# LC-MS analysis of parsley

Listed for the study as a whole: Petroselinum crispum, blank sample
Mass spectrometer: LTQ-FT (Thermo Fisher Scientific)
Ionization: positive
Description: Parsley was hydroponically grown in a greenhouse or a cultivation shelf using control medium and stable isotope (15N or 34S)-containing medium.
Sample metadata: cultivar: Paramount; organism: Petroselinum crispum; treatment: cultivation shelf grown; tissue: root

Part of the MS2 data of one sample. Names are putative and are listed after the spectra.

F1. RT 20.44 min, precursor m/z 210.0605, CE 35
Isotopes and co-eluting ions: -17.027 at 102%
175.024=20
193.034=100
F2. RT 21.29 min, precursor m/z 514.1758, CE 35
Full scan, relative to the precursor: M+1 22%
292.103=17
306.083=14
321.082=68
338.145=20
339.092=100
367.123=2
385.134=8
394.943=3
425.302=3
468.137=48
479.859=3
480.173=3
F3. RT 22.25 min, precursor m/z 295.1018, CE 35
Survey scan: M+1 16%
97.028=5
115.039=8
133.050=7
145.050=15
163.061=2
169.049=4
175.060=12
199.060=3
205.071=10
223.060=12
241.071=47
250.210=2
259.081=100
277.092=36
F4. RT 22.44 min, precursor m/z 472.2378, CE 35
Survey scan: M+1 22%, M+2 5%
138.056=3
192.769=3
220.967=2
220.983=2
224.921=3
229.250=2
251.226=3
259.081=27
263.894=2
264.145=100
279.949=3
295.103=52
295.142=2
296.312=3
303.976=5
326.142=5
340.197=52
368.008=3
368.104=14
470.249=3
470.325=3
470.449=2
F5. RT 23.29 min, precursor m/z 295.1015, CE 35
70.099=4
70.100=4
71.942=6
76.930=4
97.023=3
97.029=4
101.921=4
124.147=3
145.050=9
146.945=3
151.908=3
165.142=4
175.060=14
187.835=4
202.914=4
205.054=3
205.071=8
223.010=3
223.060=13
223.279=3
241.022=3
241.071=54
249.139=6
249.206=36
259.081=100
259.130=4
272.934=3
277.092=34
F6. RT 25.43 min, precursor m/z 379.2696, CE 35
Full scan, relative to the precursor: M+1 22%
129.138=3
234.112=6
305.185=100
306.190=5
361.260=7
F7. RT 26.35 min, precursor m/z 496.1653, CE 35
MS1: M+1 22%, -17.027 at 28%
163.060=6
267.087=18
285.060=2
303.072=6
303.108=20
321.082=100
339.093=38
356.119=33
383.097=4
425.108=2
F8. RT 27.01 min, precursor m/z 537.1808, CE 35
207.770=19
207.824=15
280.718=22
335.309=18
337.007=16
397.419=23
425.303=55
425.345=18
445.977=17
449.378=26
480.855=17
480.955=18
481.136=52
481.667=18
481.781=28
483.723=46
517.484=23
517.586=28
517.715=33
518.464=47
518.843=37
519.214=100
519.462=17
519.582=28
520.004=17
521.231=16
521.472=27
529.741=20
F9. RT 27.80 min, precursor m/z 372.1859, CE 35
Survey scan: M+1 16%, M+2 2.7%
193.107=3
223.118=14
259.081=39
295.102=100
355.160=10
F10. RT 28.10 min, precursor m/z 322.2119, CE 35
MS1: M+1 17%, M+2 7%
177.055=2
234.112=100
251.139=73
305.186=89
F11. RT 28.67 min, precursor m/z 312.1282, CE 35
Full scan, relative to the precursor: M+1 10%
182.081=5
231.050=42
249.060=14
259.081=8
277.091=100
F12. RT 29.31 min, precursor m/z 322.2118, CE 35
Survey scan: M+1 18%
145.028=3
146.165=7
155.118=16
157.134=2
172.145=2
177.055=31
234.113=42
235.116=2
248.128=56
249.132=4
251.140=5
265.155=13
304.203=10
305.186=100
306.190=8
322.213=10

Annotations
F1 (210.0605): Ion formula C6H12NO7+; adduct and structure open. Confidence 1.00.
Annotated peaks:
  193.034 C6H9O7+ (loss of NH3)
  175.024 C6H7O6+ (loss of H2O + NH3)
Possible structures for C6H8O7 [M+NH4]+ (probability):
  Citric acid, O=C(O)CC(O)(CC(=O)O)C(=O)O: 26%
  not listed: 74%
F2 (514.1758): Precursor ion composition C19H32NO15+; no structure assigned.
Annotated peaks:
  468.137 C17H26NO14+ (loss of C2H6O)
  385.134 C14H25O12+
  339.092 C12H19O11+
  338.145 C13H24NO9+
  321.082 C12H17O10+
  306.083 C11H16NO9+
  292.103 C11H18NO8+
F3 (295.1018): Ion formula C11H19O9+; adduct and structure open.
Annotated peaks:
  277.092 C11H17O8+ (loss of H2O)
  259.081 C11H15O7+ (loss of 2 H2O)
  241.071 C11H13O6+ (loss of 3 H2O)
  223.060 C11H11O5+ (loss of H8O4)
  205.071 C8H13O6+ (loss of C3H6O3)
  175.060 C7H11O5+
  145.050 C6H9O4+
  133.050 C5H9O4+
  115.039 C5H7O3+
  97.028 C5H5O2+
F4 (472.2378): Unknown.
F5 (295.1015): Ion formula C11H19O9+; adduct and structure open. Confidence 0.97.
Annotated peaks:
  277.092 C11H17O8+ (loss of H2O)
  259.081 C11H15O7+ (loss of 2 H2O)
  241.071 C11H13O6+ (loss of 3 H2O)
  223.060 C11H11O5+ (loss of H8O4)
  205.071 C8H13O6+ (loss of C3H6O3)
  175.060 C7H11O5+
  145.050 C6H9O4+
  97.029 C5H5O2+
F6 (379.2696): Ion formula probably C20H35N4O3+. Confidence 0.60.
Annotated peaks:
  361.260 C20H33N4O2+ (loss of H2O)
  305.185 C17H25N2O3+ (loss of C3H10N2)
  234.112 C13H16NO3+
F7 (496.1653): Formula only (level 4): ion C19H30NO14+; adduct uncertain.
Annotated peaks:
  356.119 C12H22NO11+
  339.093 C12H19O11+
  321.082 C12H17O10+
  303.108 C13H19O8+
  303.072 C12H15O9+
  267.087 C13H15O6+
  163.060 C6H11O5+
F8 (537.1808): No confident match or formula.
F9 (372.1859): Likely formula C14H26O10 ([M+NH4]+, ion C14H30NO10+). Likely class: Organooxygen compounds. Confidence 0.97.
Annotated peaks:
  355.160 C14H27O10+ (loss of NH3)
  295.102 C11H19O9+ (loss of C3H11NO)
  259.081 C11H15O7+
  223.118 C9H19O6+
Possible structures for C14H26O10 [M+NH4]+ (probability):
  CC(C)OC1OC(COC2OCC(O)C(O)C2O)C(O)C(O)C1O: 16%
  CC(C)OC1OC(COC2OCC(O)(CO)C2O)C(O)C(O)C1O: 15%
  CCCOC1OC(CO)C(O)C(O)C1OC1OCC(O)C(O)C1O: 10%
  CC(C)OC1OC(COC2OC(CO)C(O)C2O)C(O)C(O)C1O: 5%
  not listed: 54%
F10 (322.2119): Likely formula C17H27N3O3 ([M+H]+, ion C17H28N3O3+). Confidence 0.98.
Annotated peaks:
  305.186 C17H25N2O3+ (loss of NH3)
  251.139 C13H19N2O3+ (loss of C4H9N)
  234.112 C13H16NO3+ (loss of C4H12N2)
Possible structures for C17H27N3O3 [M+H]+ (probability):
  COc1cc(C=CC(=O)NCCCCNCCCN)ccc1O: 30%
  COc1cc(C=CC(=O)NCCCNCCCCN)ccc1O (in silico): 6%
  not listed: 64%
F11 (312.1282): Likely formula C11H18O9 ([M+NH4]+, ion C11H22NO9+).
Annotated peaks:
  277.091 C11H17O8+ (loss of H2O + NH3)
  259.081 C11H15O7+ (loss of 2 H2O + NH3)
  249.060 C9H13O8+ (loss of C2H9NO)
  231.050 C9H11O7+ (loss of C2H11NO2)
  182.081 C9H12NO3+
F12 (322.2118): Likely formula C17H27N3O3 ([M+H]+, ion C17H28N3O3+). Confidence 0.96.
Annotated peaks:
  322.213 precursor
  305.186 C17H25N2O3+ (loss of NH3)
  304.203 C17H26N3O2+ (loss of H2O)
  265.155 C14H21N2O3+ (loss of C3H7N)
  251.140 C13H19N2O3+ (loss of C4H9N)
  248.128 C14H18NO3+ (loss of C3H10N2)
  234.113 C13H16NO3+ (loss of C4H12N2)
  177.055 C10H9O3+
  155.118 C8H15N2O+
  146.165 C7H20N3+
Possible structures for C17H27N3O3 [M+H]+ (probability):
  COc1cc(C=CC(=O)NCCCCNCCCN)ccc1O: 30%
  COc1cc(C=CC(=O)NCCCNCCCCN)ccc1O (in silico): 6%
  not listed: 64%
